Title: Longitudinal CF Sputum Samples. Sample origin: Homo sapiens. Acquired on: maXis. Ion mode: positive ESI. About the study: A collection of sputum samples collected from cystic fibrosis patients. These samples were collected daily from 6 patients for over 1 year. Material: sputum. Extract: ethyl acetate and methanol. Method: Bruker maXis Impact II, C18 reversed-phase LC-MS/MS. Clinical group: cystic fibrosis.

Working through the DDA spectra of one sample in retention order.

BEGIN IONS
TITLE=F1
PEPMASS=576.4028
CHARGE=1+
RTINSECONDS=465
576.4010 18 precursor
558.3856 5
499.2986 5
487.2493 4
469.2430 4
393.3439 3
305.0947 4
283.2711 4
264.2646 7
252.2678 4
237.1092 4
184.1533 5
184.0720 100 C5H15NO4P+
143.0114 3
136.9334 4
124.9999 8 C2H6O4P+
104.1064 27 C5H14NO+
86.0933 8
END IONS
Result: Fragments are those of a lysophosphatidylcholine. Mass fits LPC 22:2, C30H58NO7P, as [M+H]+.

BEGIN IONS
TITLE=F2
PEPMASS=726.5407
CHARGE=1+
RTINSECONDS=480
669.4981 5
668.4948 16
666.4910 8
587.5401 7 C39H71O3+
586.5295 8 C35H73NO3P+
585.5237 16 C39H69O3+
544.5043 10
390.2728 15
364.2578 11
363.2883 35 C23H39O3+
361.2729 10 C23H37O3+
340.2880 6
339.2852 39
338.2765 25
337.2733 100 C21H37O3+
184.0736 47 C5H15NO4P+
146.9795 6
135.1166 7 C10H15+
END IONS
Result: Composition C41H77NO7P+; not identified further. Class: Glycerophospholipids. Confidence 0.99.

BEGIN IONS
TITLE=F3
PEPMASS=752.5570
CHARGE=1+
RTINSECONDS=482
613.5603 27
612.5416 20
611.5359 63 C41H71O3+
392.2926 14
389.3006 16
366.1375 12
364.2879 18
363.2866 67
362.2753 43
361.2727 100 C23H37O3+
339.2860 19
337.2716 40 C21H37O3+
307.2997 18 C21H39O+
292.2999 13 C20H38N+
269.2263 13 C20H29+
203.1770 12
184.0729 95 C5H15NO4P+
119.0861 13 C9H11+
END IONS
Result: Composition C43H79NO7P+; not identified further. Class: Glycerophospholipids. Confidence 0.99.

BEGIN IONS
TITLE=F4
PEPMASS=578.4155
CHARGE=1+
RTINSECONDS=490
501.3759 7
418.3722 6
320.1239 4
309.1252 6 C16H22O4P+
293.1694 4
282.2856 5
265.1424 6 C15H21O4+
261.1797 5
239.1152 4
189.0433 4
185.0744 15
184.0725 100 C5H15NO4P+
159.0672 5
153.0903 4
139.0572 5
137.1284 4
124.9977 5
104.1069 13 C5H14NO+
END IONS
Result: Fragments are those of a lysophosphatidylcholine. Mass fits LPC 22:1, C30H60NO7P, as [M+H]+.

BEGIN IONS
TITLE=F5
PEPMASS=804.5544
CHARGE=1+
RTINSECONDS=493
804.5543 8 precursor
749.5068 5 C43H74O8P+ (loss of C3H5N)
746.4733 4 C42H69NO8P+ (loss of C4H10)
745.4714 8
625.5103 6
622.4835 6 C40H64NO4+
621.4842 12
387.2900 3
185.0760 4
184.0728 100 C5H15NO4P+
146.9807 10
END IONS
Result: Lipid PC 38:7 (C46H78NO8P, [M+H]+); chains and positions are not fixed. Confidence 0.94.

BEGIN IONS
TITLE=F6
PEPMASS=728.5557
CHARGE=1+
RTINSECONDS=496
669.4960 2
668.4945 4
587.5372 5 C39H71O3+
585.5214 5 C39H69O3+
544.5070 4 C36H66NO2+
392.2913 4 C20H43NO4P+
390.2755 6 C20H41NO4P+
364.2562 2
363.2886 7 C23H39O3+
340.2944 3
339.2886 14 C21H39O3+
338.2751 9
337.2722 38 C21H37O3+
307.2999 3
306.2789 2
185.0782 2
184.0729 100 C5H15NO4P+
146.9804 3
END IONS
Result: Composition C41H79NO7P+; not identified further. Class: Glycerophospholipids. Confidence 1.00.

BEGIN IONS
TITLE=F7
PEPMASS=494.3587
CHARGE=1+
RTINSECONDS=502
494.3568 4 precursor
476.3439 5
420.3206 4
341.3617 6
340.3560 19 C22H46NO+
324.3506 5
323.3472 24
322.3457 100 C22H44N+
155.0099 5 C3H8O5P+
END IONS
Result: Lipid LPE O-20:1 (C25H52NO6P, [M+H]+), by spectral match. Belongs to ether lysophosphatidylethanolamine.

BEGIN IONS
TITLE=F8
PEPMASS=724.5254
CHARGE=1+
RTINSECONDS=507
668.5065 15
587.5404 7 C39H71O3+
544.5034 7
392.2929 17
390.2716 15
364.2546 27
363.2897 22 C23H39O3+
362.2789 21
361.2740 73 C23H37O3+
339.2883 28 C21H39O3+
337.2717 100 C21H37O3+
279.2670 11 C19H35O+
203.1776 14
185.0770 14
184.0727 84 C5H15NO4P+
146.9819 9
135.1166 8 C10H15+
95.0870 8
END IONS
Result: Composition C41H75NO7P+; not identified further. Class: Glycerophospholipids. Confidence 0.94.

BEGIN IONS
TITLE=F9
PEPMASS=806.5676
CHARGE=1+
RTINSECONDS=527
806.5668 20 precursor
749.5036 3
748.4934 3
747.4921 8 C43H72O8P+ (loss of C3H9N)
625.5150 2
624.5070 4
623.4984 9 C34H72O7P+
185.0762 6
184.0729 100 C5H15NO4P+
146.9817 7
END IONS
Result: Likely formula C46H80NO8P ([M+H]+, ion C46H81NO8P+). Class: Glycerophospholipids. Confidence 0.95.

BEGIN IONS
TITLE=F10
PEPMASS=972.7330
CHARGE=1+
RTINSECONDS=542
956.7239 6
955.7268 10 C54H101NO12+•
954.7191 21 C54H100NO12+ (loss of H2O)
792.6654 5
781.5513 2
648.6285 2
632.6278 11
631.6213 46
630.6172 100 C42H80NO2+
614.6145 2
613.6131 11 C39H81O4+
612.6051 19 C42H78NO+
600.6070 7 C41H78NO+
282.2757 7
265.2690 10
264.2677 59 C18H34N+
252.2631 2
END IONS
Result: Likely formula C54H101NO13 ([M+H]+, ion C54H102NO13+). Class: Sphingolipids. Confidence 0.99.

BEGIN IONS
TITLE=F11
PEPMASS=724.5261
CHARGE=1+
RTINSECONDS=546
583.5053 10 C39H67O3+
438.2986 4 C21H45NO6P+
365.2626 5
364.2597 23 C18H39NO4P+
363.2846 4
362.2758 26
361.2730 100 C23H37O3+
337.2729 13 C21H37O3+
330.2800 4
279.2662 15
269.2233 6
266.2834 7 C18H36N+
203.1786 13 C15H23+
184.0723 13 C5H15NO4P+
135.1168 4
129.0547 4
121.1029 3
119.0862 5 C9H11+
END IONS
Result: Composition C41H75NO7P+; not identified further. Class: Glycerophospholipids. Confidence 1.00.

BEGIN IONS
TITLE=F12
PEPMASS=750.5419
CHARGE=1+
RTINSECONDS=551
611.5310 7
609.5269 9
392.2885 15
390.2758 19 C20H41NO4P+
388.2879 6
387.2889 29 C25H39O3+
364.2618 8
363.2875 11 C23H39O3+
362.2760 22
361.2722 100 C23H37O3+
337.2698 6
292.2987 5 C20H38N+
279.2643 6
269.2250 10 C20H29+
203.1779 9
185.0750 11
184.0724 97 C5H15NO4P+
121.1005 9 C9H13+
END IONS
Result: Composition C43H77NO7P+; not identified further. Class: Glycerophospholipids. Confidence 0.96.

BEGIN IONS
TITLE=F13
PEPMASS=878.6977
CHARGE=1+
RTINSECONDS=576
876.7018 8
817.5865 5
760.5814 3
695.6044 3
502.2812 3
492.4836 4
455.2155 3
451.3558 3
444.4116 3
444.2983 3
443.2164 3
400.2010 3
284.0657 4
185.0768 14
184.0719 100 C9H12O4+•
168.0495 3
121.1002 3
118.0894 3
END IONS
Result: ether phosphatidylcholine; PC O-44:5; C52H96NO7P; [M+H]+.

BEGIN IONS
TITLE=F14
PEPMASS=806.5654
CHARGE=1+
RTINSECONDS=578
806.5660 48 precursor
804.5471 6
750.5178 3
749.5034 11
748.4977 11
747.4917 28 C43H72O8P+ (loss of C3H9N)
745.4742 4
626.5175 3
625.5162 11
624.5042 8
623.5035 25 C41H67O4+
621.4868 5 C41H65O4+
603.5360 4
601.5203 10
361.2721 5 C23H37O3+
264.2690 4 C18H34N+
184.0732 100 C5H15NO4P+
146.9814 31
END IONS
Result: Likely formula C46H80NO8P ([M+H]+, ion C46H81NO8P+). Class: Glycerophospholipids. Confidence 0.93.

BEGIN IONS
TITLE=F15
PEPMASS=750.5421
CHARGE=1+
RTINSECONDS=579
609.5220 8 C41H69O3+
392.2885 4
391.2773 4
390.2747 16 C20H41NO4P+
389.3021 5
388.2898 6
387.2875 22 C25H39O3+
364.2604 6 C18H39NO4P+
363.2847 4
362.2776 18
361.2722 85 C23H37O3+
269.2250 5 C20H29+
203.1793 10 C15H23+
186.0770 4
185.0763 12
184.0726 100 C5H15NO4P+
121.1017 5 C9H13+
119.0847 5 C9H11+
END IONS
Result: Composition C43H77NO7P+; not identified further. Class: Glycerophospholipids. Confidence 0.96.

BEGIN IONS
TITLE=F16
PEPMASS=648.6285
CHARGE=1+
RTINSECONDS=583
632.6432 7
612.6074 7 C42H78NO+ (loss of 2 H2O)
439.3640 8
417.2457 7
329.0923 6
313.1679 7
283.2813 6
282.2776 25 C18H36NO+
266.2804 13
265.2660 13
264.2681 100 C18H34N+
252.2766 13
251.1375 9
201.0839 7
184.0732 13
153.0547 8 C8H9O3+
111.0826 7
97.0289 8 C5H5O2+
END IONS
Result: Fragments are those of a ceramide. Mass fits Cer 18:1;O2/24:1, C42H81NO3, as [M+H]+.

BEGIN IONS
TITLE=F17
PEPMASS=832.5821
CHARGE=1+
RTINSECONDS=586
832.5783 17 precursor
775.5352 3
774.5140 2
773.5134 8
651.5262 4
650.5330 3
649.5116 9
493.4827 4
492.4756 12 C32H62NO2+
474.4609 2
361.2783 3
264.2685 6 C18H34N+
185.0750 4
184.0724 100 C5H15NO4P+
146.9818 7
86.0975 4
END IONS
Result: Likely formula C48H82NO8P ([M+H]+, ion C48H83NO8P+). Class: Glycerophospholipids. Confidence 0.95.

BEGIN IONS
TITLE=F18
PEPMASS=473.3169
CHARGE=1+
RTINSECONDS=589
417.2551 12 C25H38O3P+ (loss of C4H8)
363.2006 3
362.1937 20
361.1924 100 C21H30O3P+
307.1356 2
306.1286 9
305.1292 68 C17H22O3P+
250.0756 3
249.0672 40 C13H14O3P+
END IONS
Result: Likely formula C29H45O3P ([M+H]+, ion C29H46O3P+). Class: Benzene and substituted derivatives. Confidence 0.94.
Possible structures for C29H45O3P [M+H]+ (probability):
  CC(C)(C)c1ccc(OP(C)(=O)Oc2ccc(C(C)(C)C)cc2C(C)(C)C)c(C(C)(C)C)c1, p=25%
  bis(2,4-ditert-butylphenyl) methyl phosphite, COP(Oc1ccc(C(C)(C)C)cc1C(C)(C)C)Oc1ccc(C(C)(C)C)cc1C(C)(C)C, p=14%
  Cc1cc(C(C)(C)C)c(OP(O)Oc2ccc(C(C)(C)C)cc2C(C)(C)C)c(C(C)(C)C)c1, p=11%
  something else, p=50%

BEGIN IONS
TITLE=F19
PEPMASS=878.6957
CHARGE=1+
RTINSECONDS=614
878.6893 8
876.6846 10
809.5892 5
808.5731 6
589.2803 5
557.5278 6 C38H69O2+
556.5275 17 C34H70NO4+
539.5245 13
538.5162 21 C34H68NO3+
366.9819 5
364.2628 5 C25H34NO+
337.1702 5
300.2880 12 C18H38NO2+
224.1041 5 C8H19NO4P+
199.0782 5
189.1216 6
185.0715 11
184.0730 100 C5H15NO4P+
END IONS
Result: Level 3: PC O-44:5 | C52H96NO7P | [M+H]+.

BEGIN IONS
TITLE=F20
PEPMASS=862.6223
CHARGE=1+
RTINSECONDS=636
860.6006 3
846.6131 4
845.6243 9
844.6147 22 C46H86NO12+ (loss of H2O)
682.5682 2
522.5156 7
521.5117 43
520.5071 100 C34H66NO2+
504.5151 4
503.4991 7
502.4962 21 C34H64NO+
490.4901 3
282.2797 14 C18H36NO+
265.2703 10
264.2678 82 C18H34N+
256.2668 4
252.2667 4
184.0724 11
END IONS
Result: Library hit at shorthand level: Hex2Cer 18:1;O2/16:0 | C46H87NO13 | [M+H]+. Double-bond positions are not determined. (dihexosylceramide)

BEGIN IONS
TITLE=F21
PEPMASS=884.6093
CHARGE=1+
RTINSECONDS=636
884.6047 100 precursor
881.7303 3
819.8757 2
816.5851 7 C48H83NO7P+ (loss of C4H4O)
761.5808 2 C46H82O6P+
746.5465 3
713.6475 2
587.5347 3
510.2010 3
429.1920 3
421.2294 2
408.1781 2
379.0364 2
365.1211 2
318.0868 2
211.1047 3
184.0720 29 C5H15NO4P+
147.0005 3
END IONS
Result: [M+H]+ of PC 44:9, C52H86NO8P (rule-based lipid annotation).

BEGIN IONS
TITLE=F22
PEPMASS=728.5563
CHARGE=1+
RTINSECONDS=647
726.5536 19
667.4669 12
666.4874 32
589.5626 12
585.5174 23
542.4857 36 C40H62+•
364.2749 11
363.2843 19
362.2741 20
361.2697 25
339.2910 44 C24H37N+•
338.2768 14
337.2737 30 C21H37O3+
265.2596 11
205.1932 11
185.0782 11
184.0737 100 C5H15NO4P+
105.0690 10 C8H9+
END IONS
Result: Tentative composition C41H79NO7P+. Class: Glycerophospholipids. Confidence 0.74.

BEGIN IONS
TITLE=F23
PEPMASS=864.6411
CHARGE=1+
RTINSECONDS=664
844.6072 13
542.5353 10
541.5402 23
540.5328 100 C34H70NO3+
523.5233 29
522.5217 73 C34H68NO2+
521.5164 18
520.5079 52 C34H66NO2+
504.5201 7
437.2344 7
435.2700 7
435.2295 8
431.3525 18 C28H47O3+
302.3064 14
284.2946 11 C18H38NO+
265.2699 13
264.2678 62 C18H34N+
184.0752 22 C12H10NO+
END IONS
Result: Likely formula C46H89NO13 ([M+H]+, ion C46H90NO13+). Class: Sphingolipids. Confidence 0.95.

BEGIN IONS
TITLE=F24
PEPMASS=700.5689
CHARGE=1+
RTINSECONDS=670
698.5748 3
698.3527 3
568.5292 3
561.5137 5
520.5071 6 C34H66NO2+
502.4874 3
364.2623 3
341.1564 3
339.2876 18 C21H39O3+
337.2748 7
300.1228 3
264.2675 32 C18H34N+
253.1134 3
252.2641 3
184.0722 100
155.0078 3
123.0416 5
121.0996 5
END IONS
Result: HexCer 18:1;O2/16:0, C40H77NO8, [M+H]+; hexosylceramide by its class-specific fragments.

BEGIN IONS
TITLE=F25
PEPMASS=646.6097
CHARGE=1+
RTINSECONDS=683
644.5513 5
644.5169 4
643.6254 12
643.5395 7
629.6054 9
628.6069 12
535.2902 7
360.2549 6
347.1756 5
282.2782 17 C18H36NO+
281.2626 5
265.2687 23
264.2683 100 C18H34N+
263.2474 5
262.2507 26
252.2686 20 C17H34N+
250.2523 9 C17H32N+
139.1093 5
END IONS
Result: Level 3: Cer 18:1;O2/24:2 | C42H79NO3 | [M+H]+. Double-bond positions are not determined.

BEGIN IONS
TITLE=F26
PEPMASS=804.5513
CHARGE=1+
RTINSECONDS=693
804.5471 20 precursor
749.5088 8 C43H74O8P+ (loss of C3H5N)
748.4979 3
747.4860 3
746.4748 7
745.4709 14
743.4910 2
625.5228 3
623.4860 5
622.4864 13
621.4918 19
599.5037 3
376.2157 2
361.2688 3
313.2704 4
185.0752 5
184.0720 100 C5H15NO4P+
146.9813 12
END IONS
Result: Lipid PC 38:7 (C46H78NO8P, [M+H]+); chains and positions are not fixed. Confidence 0.91.

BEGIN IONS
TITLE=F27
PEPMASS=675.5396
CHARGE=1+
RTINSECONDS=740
675.5469 12 precursor
632.3726 6
562.2602 6
473.3336 6
403.1817 8
374.2883 6
367.1736 6
298.1419 6
285.1854 6 C19H25O2+
281.1366 7
253.1374 6
237.1086 7
211.0598 5
185.0741 14
184.0718 100
181.0900 8
163.0847 8
124.0882 6
END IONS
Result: SM 32:1;O2, C37H75N2O6P, [M+H]+; sphingomyelin by its class-specific fragments. Sum composition; the individual chains are not resolved.

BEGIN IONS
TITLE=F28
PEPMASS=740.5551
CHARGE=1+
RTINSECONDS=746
740.5535 12 precursor
684.5010 2
683.4973 8 C37H73NaO7P+ (loss of C3H7N)
682.4882 6
681.4808 12 C37H71NaO7P+ (loss of C3H9N)
537.5137 2
536.5089 3
535.5090 7 C35H67O3+
385.1807 2
185.1120 2
185.0738 2
184.0728 100
164.0045 2
146.9809 10 C2H5NaO4P+
END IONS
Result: Composition C40H80NNaO7P+; not identified further. Class: Glycerophospholipids. Confidence 0.93.

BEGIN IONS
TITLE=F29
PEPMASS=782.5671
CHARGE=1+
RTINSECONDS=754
782.5644 21 precursor
780.5433 3
724.4948 8
723.4909 10 C39H73NaO8P+ (loss of C3H9N)
721.4930 2
600.4994 3
599.4999 8
597.4732 3
438.2144 2
185.0857 4
184.0727 100
146.9812 14 C2H5NaO4P+
END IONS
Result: Composition C42H82NNaO8P+; not identified further. Class: Glycerophospholipids. Confidence 0.97.
